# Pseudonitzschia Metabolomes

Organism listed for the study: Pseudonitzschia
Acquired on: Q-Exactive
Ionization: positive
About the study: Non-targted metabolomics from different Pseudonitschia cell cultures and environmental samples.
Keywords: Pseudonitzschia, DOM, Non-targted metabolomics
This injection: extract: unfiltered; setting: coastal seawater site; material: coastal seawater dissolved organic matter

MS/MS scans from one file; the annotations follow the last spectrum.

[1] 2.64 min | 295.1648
Ion at 84.0447, int. 4;
Ion at 84.0810, int. 2 <C5H10N+>;
Ion at 86.0966, int. 100 <C5H12N+>;
Ion at 120.0809, int. 12 <C8H10N+>;
Ion at 129.1024, int. 1 <C6H13N2O+>;
Ion at 136.0759, int. 5 <C8H10NO+>;
Ion at 165.0550, int. 4 <C9H9O3+>;
Ion at 166.0866, int. 9;
Ion at 182.0815, int. 9 <C9H12NO3+>;
Ion at 231.1137, int. 6;
Ion at 249.1251, int. 2;
Ion at 277.1184, int. 7;
Ion at 277.1551, int. 2;
Ion at 295.1670, int. 14 <C15H23N2O4+ (precursor)>
[2] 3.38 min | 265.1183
Ion at 83.0606, int. 4 <C4H7N2+>;
Ion at 84.0446, int. 22 <C4H6NO+>;
Ion at 91.0544, int. 15 <C7H7+ benzyl/tropylium>;
Ion at 101.0711, int. 3 <C4H9N2O+>;
Ion at 129.0659, int. 12 <C5H9N2O2+>;
Ion at 130.0501, int. 100 <C5H8NO3+ (*C(CCC(=N)O)C(=O)O)>;
Ion at 136.0759, int. 16 <C8H10NO+ (*N=C(O)Cc1ccccc1)>;
Ion at 147.0766, int. 11 <C5H11N2O3+>;
Ion at 222.9613, int. 3;
Ion at 223.9652, int. 3;
Ion at 247.1078, int. 3 <C13H15N2O3+ (H2O lost)>;
Ion at 247.1445, int. 7;
Ion at 248.0906, int. 3;
Ion at 265.1188, int. 8 <C13H17N2O4+ (precursor)>
[3] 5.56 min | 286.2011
Ion at 81.0702, int. 2;
Ion at 85.0286, int. 100 <C4H5O2+>;
Ion at 97.1013, int. 7 <C7H13+>;
Ion at 98.0604, int. 4;
Ion at 107.0858, int. 3;
Ion at 116.0705, int. 4 <C5H10NO2+>;
Ion at 125.0962, int. 4;
Ion at 223.1319, int. 2;
Ion at 227.1281, int. 15 <C12H19O4+ (C3H9N lost)>;
Ion at 251.1279, int. 3;
Ion at 255.1352, int. 2;
Ion at 263.0853, int. 2;
Ion at 269.1394, int. 3;
Ion at 286.1998, int. 44 <C15H28NO4+ (precursor)>
[4] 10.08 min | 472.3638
Ion at 81.0702, int. 4 <C6H9+>;
Ion at 95.0858, int. 5 <C7H11+>;
Ion at 99.0807, int. 3 <C6H11O+>;
Ion at 100.1121, int. 4 <C6H14N+>;
Ion at 107.0856, int. 8 <C8H11+>;
Ion at 121.1015, int. 3 <C9H13+>;
Ion at 125.0965, int. 7 <C8H13O+>;
Ion at 144.1023, int. 5 <C7H14NO2+>;
Ion at 236.1498, int. 18 <C10H22NO5+>;
Ion at 300.2627, int. 4;
Ion at 344.1918, int. 11;
Ion at 447.3482, int. 3;
Ion at 454.3569, int. 4;
Ion at 472.3643, int. 100 <C26H50NO6+ (precursor)>

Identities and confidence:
1 (295.1648): Level 3: C15H22N2O4 | [M+H]+ | Ile-Tyr or isomer | CCC(C)C(N)C(=O)NC(Cc1ccc(O)cc1)C(=O)O
2 (265.1183): [M+H]+, C13H16N2O4, N=C(O)CCC(N=C(O)Cc1ccccc1)C(=O)O, Phenylacetylglutamine [level 2]. Compound class: Organic acids and derivatives > Carboxylic acids and derivatives.
3 (286.2011): [M+H]+ of CAR 8:1, C15H27NO4 (rule-based lipid annotation).
4 (472.3638): LDGTS 16:1, C26H49NO6, [M+H]+; lyso-DGTS or lyso-DGTA betaine lipid by its class-specific fragments.
